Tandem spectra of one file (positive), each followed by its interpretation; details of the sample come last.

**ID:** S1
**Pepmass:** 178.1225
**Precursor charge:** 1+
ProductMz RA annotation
178.1224 100.0 precursor
119.0490 23.2 C8H7O+ (C3H9N lost)
58.0653 13.5 C3H8N+ (C8H8O lost)
88.0216 4.3
91.0541 4.1 C7H7+ (C4H9NO lost)
137.0594 2.9
138.0547 2.7
160.0753 2.1
120.0523 1.6
137.0963 1.0 C9H13O+ (C2H3N lost)
120.0443 0.9
161.0599 0.9
136.0750 0.8
160.0394 0.8
59.0494 0.7
59.0730 0.6
138.0638 0.6
137.0455 0.6
136.0618 0.5
$$$$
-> Ion formula C11H16NO+; adduct and structure open. (p = 1.00). RT = 6.8 min.
Structure candidates for C11H16NO [M]+, most likely first: (3-formylphenyl)methyl-trimethylazanium, C[N+](C)(C)Cc1cccc(C=O)c1, p=0.17 | (2-formylphenyl)methyl-trimethylazanium, C[N+](C)(C)Cc1ccccc1C=O, p=0.17 | trimethyl(phenacyl)azanium, C[N+](C)(C)CC(=O)c1ccccc1, p=0.16 | (4-formylphenyl)methyl-trimethylazanium, C[N+](C)(C)Cc1ccc(C=O)cc1, p=0.04 | other, p=0.46

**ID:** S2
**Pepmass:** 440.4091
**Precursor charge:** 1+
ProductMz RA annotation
440.4090 100.0 precursor
340.3204 60.9 C21H42NO2+ (C6H12O lost)
283.2628 35.7 C18H35O2+ (C9H19NO lost)
62.0602 12.1 C2H8NO+
102.0912 12.1 C5H12NO+
300.2893 10.0 C18H38NO2+ (C9H16O lost)
341.3236 7.3
85.0647 5.8 C5H9O+
123.1167 3.9 C9H15+
284.2664 3.3
84.0807 2.9 C5H10N+
57.0702 2.7 C4H9+
81.0698 2.4
83.0854 1.5
384.3461 1.4
184.1694 1.3
$$$$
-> Likely formula C27H53NO3 ([M+H]+, ion C27H54NO3+). Likely class: Fatty Acyls. (p = 0.98). RT = 6.8 min.
Structure candidates for C27H53NO3 [M+H]+, most likely first: CCCCCCCCCCCCCCCC(=O)OCCN1C(C)(C)CC(O)CC1(C)C (in silico), p=0.20 | other, p=0.80

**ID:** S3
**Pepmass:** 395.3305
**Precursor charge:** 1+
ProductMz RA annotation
69.0699 100.0 C5H9+
182.1174 55.2
83.0854 34.6 C6H11+
395.3298 34.4 precursor
57.0701 22.9 C4H9+
125.1323 22.4 C9H17+
213.1638 19.3 C16H21+ (C12H22O lost)
377.3205 15.5 C28H41+ (H2O lost)
183.1204 14.9
225.1639 11.7 C17H21+ (C11H22O lost)
251.1790 11.7 C19H23+ (C9H20O lost)
311.2377 10.8 C22H31O+ (C6H12 lost)
253.1958 10.7
199.1483 10.0 C15H19+ (C13H24O lost)
89.0595 8.8
143.0854 8.5 C11H11+
214.1670 8.2
211.1489 7.6
293.2273 7.6
269.1889 7.5 C19H25O+ (C9H18 lost)
109.1011 7.5 C8H13+
170.1176 7.3
$$$$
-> Ion formula C28H43O+; adduct and structure open. Likely class: Steroids and steroid derivatives. (p = 0.97). RT = 6.8 min

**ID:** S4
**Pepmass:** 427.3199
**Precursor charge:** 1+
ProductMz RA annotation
69.0699 100.0 C5H9+
409.3094 42.7 C28H41O2+ (H2O lost)
161.1323 32.7 C12H17+
83.0854 31.0 C6H11+
427.3209 28.3 precursor
324.3252 27.7
285.1848 24.8 C19H25O2+ (C9H18O lost)
168.1013 22.0
57.0701 19.9 C4H9+
391.2992 16.1 C28H39O+ (2 H2O lost)
125.1325 15.4 C9H17+
81.0698 12.6 C6H9+
214.1066 11.9
105.0699 11.1 C8H9+
194.1171 10.9
95.0855 10.2 C7H11+
283.1685 9.7 C19H23O2+ (C9H20O lost)
410.2665 9.7
261.1849 8.9 C17H25O2+ (C11H18O lost)
135.1166 8.8 C10H15+
107.0853 8.7 C8H11+
267.1748 8.1 C19H23O+ (C9H20O2 lost)
$$$$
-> Ion formula C28H43O3+; adduct and structure open. (p = 0.99). RT = 6.9 min

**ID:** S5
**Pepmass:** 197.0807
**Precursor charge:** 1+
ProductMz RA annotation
197.0806 100.0 precursor
137.0595 52.8 C8H9O2+ (C2H4O2 lost)
109.0646 19.7 C7H9O+ (C3H4O3 lost)
81.0698 15.7 C6H9+ (C4H4O4 lost)
153.0906 7.6 C9H13O2+ (CO2 lost)
151.0751 6.0 C9H11O2+ (CH2O2 lost)
133.0645 5.6 C9H9O+ (CH2O2 + H2O lost)
181.0858 3.8
156.1014 3.1
105.0699 3.1 C8H9+ (C2H4O4 lost)
142.0495 3.0
125.0230 2.8 C6H5O3+ (C4H8O lost)
138.0632 2.5
139.0388 2.3 C7H7O3+ (C3H6O lost)
179.0703 2.3 C10H11O3+ (H2O lost)
95.0853 2.2 C7H11+ (C3H2O4 lost)
180.1016 2.2
123.0802 2.1
125.0595 2.1
178.0860 2.1
156.1379 1.9
139.0747 1.9
$$$$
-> Likely formula C10H12O4 ([M+H]+, ion C10H13O4+). (p = 0.93). RT = 6.9 min

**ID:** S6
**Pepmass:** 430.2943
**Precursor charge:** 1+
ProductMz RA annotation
214.1070 100.0 C10H16NO4+
412.2838 83.1 C26H38NO3+ (H2O lost)
170.1173 28.3 C9H16NO2+ from *c1c(O)c(C(C)CC)n(C)c1O
182.1173 28.2 C10H16NO2+
394.2731 18.6 C26H36NO2+ (2 H2O lost)
413.2873 13.2
430.2943 12.8 precursor
358.2370 12.7 C22H32NO3+ from *C1C=CC2CC(C)CC(C)C2C1C(=O)c1c(O)c(C(C)CC)n(C)c1O
340.2264 11.1 C22H30NO2+ (C4H10O2 lost)
161.1322 9.9 C12H17+
196.0965 8.2 C10H14NO3+ from *C(=O)c1c(O)c(C(C)CC)n(C)c1O
316.2261 6.2 C20H30NO2+ (C6H10O2 lost)
163.1478 5.9 C12H19+
196.1330 5.7 C11H18NO2+
388.2840 5.5 C24H38NO3+ (C2H2O lost)
215.1105 5.5
213.1634 5.5 C16H21+
225.1634 5.3 C17H21+
384.2893 4.9 C25H38NO2+ (CH2O2 lost)
243.1741 4.8 C17H23O+ (C9H17NO3 lost)
119.0854 4.6 C9H11+
231.1740 4.3 C16H23O+ (C10H17NO3 lost)
$$$$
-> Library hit: CCC(C)c1c(O)c(C(=O)C2C3C(C)CC(C)CC3C=CC2C2(C)OC2C)c(O)n1C; C26H39NO4; [M+H]+. RT = 6.9 min

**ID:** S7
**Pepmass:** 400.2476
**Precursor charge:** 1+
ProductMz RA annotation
201.1634 100.0 C15H21+ (C9H13NO4 lost)
200.0913 36.8 C9H14NO4+
145.1009 28.7 C11H13+
196.0966 26.9 C10H14NO3+
382.2743 26.0
71.0855 23.7 C5H11+
156.1016 22.8 C8H14NO2+
105.0698 21.9 C8H9+
99.0802 20.2 C6H11O+
107.0853 17.6 C8H11+
95.0854 15.5 C7H11+
81.0697 15.0 C6H9+
159.1163 15.0 C12H15+
382.2350 14.8
400.2443 14.2 precursor
84.0443 11.3 C4H6NO+
187.1478 11.0 C14H19+
178.0858 10.5 C10H12NO2+
109.1010 10.3 C8H13+
119.0855 10.3 C9H11+
121.1012 10.3 C9H13+
163.1475 9.9 C12H19+
$$$$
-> Likely formula C24H33NO4 ([M+H]+, ion C24H34NO4+). (p = 0.97). RT = 7.0 min.
Structure candidates for C24H33NO4 [M+H]+, most likely first: CC=CC=CC1C=CC2CC(C)CCC2C1(C)C(=O)C1C(=O)NC(C(C)O)C1=O, p=0.17 | CC=CC=CC1C=CC2CC(C)CCC2C1(C)C(=O)C1=C(O)C(CO)N(C)C1=O (in silico), p=0.07 | other, p=0.76

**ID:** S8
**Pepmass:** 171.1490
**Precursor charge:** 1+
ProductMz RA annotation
171.1489 100.0 precursor
89.0708 50.9 C3H9N2O+ (C6H10 lost)
72.0443 24.4 C3H6NO+ (C6H13N lost)
83.0854 6.6 C6H11+ (C3H8N2O lost)
130.0497 6.4
100.1120 5.7 C6H14N+ (C3H5NO lost)
84.0443 4.2 C4H6NO+ (C5H13N lost)
130.1228 3.3 C7H16NO+ (C2H3N lost)
107.0854 2.7 C8H11+ (CH8N2O lost)
125.0961 2.4 C8H13O+ (CH6N2 lost)
55.0545 2.1 C4H7+ (C5H12N2O lost)
130.0861 2.1
109.1012 1.0
$$$$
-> Likely formula C9H18N2O ([M+H]+, ion C9H19N2O+). (p = 0.92). RT = 7.0 min.
Structure candidates for C9H18N2O [M+H]+, most likely first: 3-Cyclohexyl-1,1-dimethylurea, CN(C)C(=O)NC1CCCCC1, p=0.14 | other, p=0.86

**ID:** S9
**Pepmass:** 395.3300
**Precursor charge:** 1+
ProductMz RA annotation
69.0699 100.0 C5H9+
395.3307 30.5 precursor
83.0854 30.1 C6H11+
57.0701 18.8 C4H9+
125.1323 17.6 C9H17+
251.1791 13.2 C19H23+ (C9H20O lost)
377.3197 13.2 C28H41+ (H2O lost)
182.1175 12.4
253.1949 8.9 C19H25+ (C9H18O lost)
311.2367 8.8 C22H31O+ (C6H12 lost)
213.1634 8.4 C16H21+ (C12H22O lost)
211.1480 8.2 C16H19+ (C12H24O lost)
293.2257 7.6 C22H29+ (C6H14O lost)
269.1899 7.5 C19H25O+ (C9H18 lost)
199.1479 7.1 C15H19+ (C13H24O lost)
81.0698 6.9 C6H9+
225.1636 5.6 C17H21+ (C11H22O lost)
95.0855 5.5 C7H11+
109.1011 5.3 C8H13+
185.1322 4.5 C14H17+
307.2415 4.4 C23H31+ (C5H12O lost)
197.1322 4.3 C15H17+ (C13H26O lost)
$$$$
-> Ion formula C28H43O+; adduct and structure open. Likely class: Steroids and steroid derivatives. (p = 1.00). RT = 7.0 min

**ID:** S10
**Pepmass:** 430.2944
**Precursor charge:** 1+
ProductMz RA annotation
214.1071 100.0 C10H16NO4+
412.2839 88.8 C26H38NO3+ (H2O lost)
170.1173 30.4 C9H16NO2+ from *c1c(O)c(C(C)CC)n(C)c1O
182.1174 28.9 C10H16NO2+
394.2734 18.9 C26H36NO2+ (2 H2O lost)
413.2873 14.3
430.2943 13.9 precursor
358.2370 13.6 C22H32NO3+ from *C1C=CC2CC(C)CC(C)C2C1C(=O)c1c(O)c(C(C)CC)n(C)c1O
340.2264 11.6 C22H30NO2+ (C4H10O2 lost)
161.1323 10.5 C12H17+
196.0964 7.9 C10H14NO3+ from *C(=O)c1c(O)c(C(C)CC)n(C)c1O
196.1332 6.7 C11H18NO2+
316.2263 6.6 C20H30NO2+ (C6H10O2 lost)
163.1481 6.5 C12H19+
213.1636 6.3 C16H21+
215.1105 6.2
388.2839 6.2 C24H38NO3+ (C2H2O lost)
225.1637 5.6 C17H21+
384.2892 5.2 C25H38NO2+ (CH2O2 lost)
243.1741 4.6 C17H23O+ (C9H17NO3 lost)
217.1949 4.5 C16H25+
231.1740 4.3 C16H23O+ (C10H17NO3 lost)
$$$$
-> Level 2: C26H39NO4 | [M+H]+ | CCC(C)c1c(O)c(C(=O)C2C3C(C)CC(C)CC3C=CC2C2(C)OC2C)c(O)n1C. RT = 7.1 min

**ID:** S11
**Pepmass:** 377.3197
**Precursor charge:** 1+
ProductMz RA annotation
377.3194 100.0 precursor
69.0699 70.6 C5H9+
157.1010 31.2 C12H13+
159.1165 25.8 C12H15+
83.0854 18.3 C6H11+
57.0701 15.7 C4H9+
251.1792 11.9 C19H23+ (C9H18 lost)
81.0697 10.9 C6H9+
253.1950 10.9 C19H25+ (C9H16 lost)
171.1170 7.6 C13H15+
293.2266 7.6 C22H29+ (C6H12 lost)
125.1321 7.1 C9H17+
252.1866 6.3
89.0594 6.0
149.1322 5.6 C11H17+
109.1010 5.4 C8H13+
183.1161 5.1 C14H15+ (C14H26 lost)
95.0853 5.1 C7H11+
71.0854 4.5 C5H11+
107.0854 4.3 C8H11+
211.1474 4.1 C16H19+ (C12H22 lost)
123.1167 4.0 C9H15+
$$$$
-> Ion formula C28H41+; adduct and structure open. (p = 0.99). RT = 7.1 min

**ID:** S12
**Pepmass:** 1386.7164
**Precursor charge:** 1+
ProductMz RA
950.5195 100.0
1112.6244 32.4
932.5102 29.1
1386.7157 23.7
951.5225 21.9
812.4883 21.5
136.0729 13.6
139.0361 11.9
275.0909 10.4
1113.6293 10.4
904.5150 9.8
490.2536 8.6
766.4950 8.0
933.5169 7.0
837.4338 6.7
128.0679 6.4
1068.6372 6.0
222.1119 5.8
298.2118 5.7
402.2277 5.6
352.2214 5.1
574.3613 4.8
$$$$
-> Not annotated. RT = 7.1 min

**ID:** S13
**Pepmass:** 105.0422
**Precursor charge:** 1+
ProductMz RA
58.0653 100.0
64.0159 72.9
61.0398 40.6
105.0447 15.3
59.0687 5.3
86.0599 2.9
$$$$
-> No annotation. RT = 7.1 min

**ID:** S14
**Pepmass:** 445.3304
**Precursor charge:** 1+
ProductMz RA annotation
69.0699 100.0 C5H9+
427.3198 97.4 C28H43O3+ (H2O lost)
445.3311 41.0 precursor
409.3090 33.9 C28H41O2+ (2 H2O lost)
83.0854 32.2 C6H11+
57.0701 21.0 C4H9+
125.1325 17.2 C9H17+
428.3238 15.0
385.3101 13.7 C26H41O2+ (C2H4O2 lost)
161.1321 13.6 C12H17+
283.1689 13.0
189.0908 11.7 C12H13O2+
381.3150 11.5 C27H41O+ (CH2O2 + H2O lost)
81.0335 10.7 C5H5O+
95.0854 10.0 C7H11+
107.0853 9.7 C8H11+
133.1009 9.5 C10H13+
145.1009 9.5 C11H13+
285.1841 9.3 C19H25O2+ (C9H20O2 lost)
81.0699 8.9 C6H9+
149.1325 8.9 C11H17+
143.0704 7.7 C7H11O3+
$$$$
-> Ion formula C28H45O4+; adduct and structure open. (p = 1.00). RT = 7.1 min

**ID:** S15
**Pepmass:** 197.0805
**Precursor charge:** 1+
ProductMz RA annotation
197.0806 100.0 precursor
137.0596 54.7 C8H9O2+ (C2H4O2 lost)
109.0647 20.8 C7H9O+ (C3H4O3 lost)
81.0698 18.0 C6H9+ (C4H4O4 lost)
153.0907 7.7
151.0751 6.9 C9H11O2+ (CH2O2 lost)
133.0646 6.0 C9H9O+ (CH2O2 + H2O lost)
181.0859 4.5
105.0699 3.6
142.0496 3.3
125.0230 2.9
156.1016 2.9
125.0595 2.9
95.0855 2.7
139.0392 2.6
179.0696 2.6 C10H11O3+ (H2O lost)
123.0802 2.4 C8H11O+ (C2H2O3 lost)
178.0859 2.4
180.1016 2.3
139.0755 2.2
91.0541 2.2 C7H7+ (C3H6O4 lost)
156.1383 2.1
$$$$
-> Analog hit: Terrein | CCCC1CC(=O)C(=O)C1=O | [M+H]+ | delta +42.0106 | +C2H2O. So [M+H]+ of C10H12O4. The scaffold is a hypothesis. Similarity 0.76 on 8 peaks. RT = 7.2 min

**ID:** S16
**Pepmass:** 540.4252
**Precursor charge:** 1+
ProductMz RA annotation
340.3202 100.0 C21H42NO2+
540.4250 60.8 precursor
283.2626 42.7 C18H35O2+
123.1166 37.3 C9H15+
102.0912 25.0 C5H12NO+
81.0698 11.5 C6H9+
341.3235 9.1
84.0807 4.9 C5H10N+
366.3358 4.5 C23H44NO2+ (C8H14O4 lost)
62.0602 3.8
284.2661 3.7
300.2888 2.9
95.0854 2.5
$$$$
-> Ion formula C31H58NO6+; adduct and structure open. Likely class: Fatty Acyls. (p = 0.99). RT = 7.2 min

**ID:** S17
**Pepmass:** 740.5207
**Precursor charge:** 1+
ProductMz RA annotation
306.2787 100.0 C20H36NO+
599.5024 38.5 C39H67O4+ (C2H8NO4P lost)
337.2732 36.8 C21H37O3+
81.0698 17.8 C6H9+
95.0854 15.5 C7H11+
67.0543 12.9 C5H7+
307.2821 12.9
116.1068 12.7 C6H14NO+
600.5059 9.9
109.1010 6.9 C8H13+
69.0699 6.3 C5H9+
123.1167 5.6 C9H15+
93.0699 5.2 C7H9+
338.2765 4.9
83.0853 4.7 C6H11+
107.0855 4.2 C8H11+
121.1010 4.1 C9H13+
117.1102 3.4
79.0540 3.3
97.1010 3.2
55.0544 3.1
263.2365 2.8
$$$$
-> Lipid: PE 36:4 (C41H74NO8P, [M+H]+). Only the total of carbons and double bonds is known. RT = 7.2 min

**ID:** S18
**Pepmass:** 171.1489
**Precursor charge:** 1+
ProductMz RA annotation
171.1490 100.0 precursor
89.0708 52.0 C3H9N2O+ (C6H10 lost)
72.0443 26.9 C3H6NO+ (C6H13N lost)
130.0498 9.6
83.0854 6.9 C6H11+ (C3H8N2O lost)
84.0443 4.7 C4H6NO+ (C5H13N lost)
100.1119 4.4 C6H14N+ (C3H5NO lost)
130.1224 3.5 C7H16NO+ (C2H3N lost)
74.0236 2.6
107.0855 2.4 C8H11+ (CH8N2O lost)
109.1008 2.4 C8H13+ (CH6N2O lost)
153.0905 2.3
130.0861 2.2
125.0957 2.0
69.0697 2.0
130.1590 1.9
153.1275 1.9
55.0545 1.7
111.0803 1.1
$$$$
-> Likely formula C9H18N2O ([M+H]+, ion C9H19N2O+). (p = 0.92). RT = 7.2 min.
Structure candidates for C9H18N2O [M+H]+, most likely first: 3-Cyclohexyl-1,1-dimethylurea, CN(C)C(=O)NC1CCCCC1, p=0.14 | other, p=0.86

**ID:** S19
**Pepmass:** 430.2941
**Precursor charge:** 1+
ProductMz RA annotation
214.1070 100.0 C10H16NO4+
412.2836 92.8 C26H38NO3+ (H2O lost)
170.1172 29.5 C9H16NO2+ from *c1c(O)c(C(C)CC)n(C)c1O
182.1173 27.4 C10H16NO2+
394.2730 20.8 C26H36NO2+ (2 H2O lost)
430.2938 15.5 precursor
413.2870 14.0
358.2369 13.2 C22H32NO3+ from *C1C=CC2CC(C)CC(C)C2C1C(=O)c1c(O)c(C(C)CC)n(C)c1O
340.2262 10.2 C22H30NO2+ (C4H10O2 lost)
161.1322 9.3 C12H17+
196.0964 8.1 C10H14NO3+ from *C(=O)c1c(O)c(C(C)CC)n(C)c1O
316.2262 6.7 C20H30NO2+ (C6H10O2 lost)
388.2836 6.0 C24H38NO3+ (C2H2O lost)
196.1332 6.0 C11H18NO2+
225.1636 5.8 C17H21+
213.1633 5.8 C16H21+
384.2890 5.7 C25H38NO2+ (CH2O2 lost)
215.1105 5.7
163.1478 5.6 C12H19+
261.1844 4.7 C17H25O2+ from *C(=O)C1C2C(C)CC(C)CC2C=CC1C1(C)OC1C
217.1947 4.5 C16H25+
243.1736 4.4 C17H23O+ (C9H17NO3 lost)
$$$$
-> Level 2: C26H39NO4 | [M+H]+ | CCC(C)c1c(O)c(C(=O)C2C3C(C)CC(C)CC3C=CC2C2(C)OC2C)c(O)n1C. RT = 7.2 min

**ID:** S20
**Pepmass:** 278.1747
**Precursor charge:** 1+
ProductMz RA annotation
278.1745 100.0 precursor
140.0341 10.7 C6H6NO3+ (C10H18 lost)
236.1721 10.0
149.0230 7.0 C8H5O3+ (C8H19N lost)
154.0496 4.5 C7H8NO3+ (C9H16 lost)
208.0965 3.4 C11H14NO3+ (C5H10 lost)
81.0696 3.0 C6H9+ (C10H15NO3 lost)
97.1010 2.8 C7H13+ (C9H11NO3 lost)
237.2207 2.3
95.0855 2.1 C7H11+ (C9H13NO3 lost)
57.0701 1.8 C4H9+
182.0806 1.7 C9H12NO3+ (C7H12 lost)
237.1747 1.7
67.0547 1.2 C5H7+
121.1008 1.0 C9H13+ (C7H11NO3 lost)
168.0644 0.8 C8H10NO3+ (C8H14 lost)
109.1008 0.8 C8H13+ (C8H11NO3 lost)
69.0699 0.7 C5H9+
83.0855 0.7 C6H11+ (C10H13NO3 lost)
123.1167 0.6 C9H15+ (C7H9NO3 lost)
133.1012 0.6 C10H13+ (C6H11NO3 lost)
180.0655 0.6 C9H10NO3+ (C7H14 lost)
$$$$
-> Likely formula C16H23NO3 ([M+H]+, ion C16H24NO3+). (p = 0.95). RT = 7.2 min

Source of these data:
Instrument: Q Exactive
Run type: blank
Method: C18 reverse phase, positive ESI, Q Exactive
Study: Chemical and Genetic Fungal Diversity
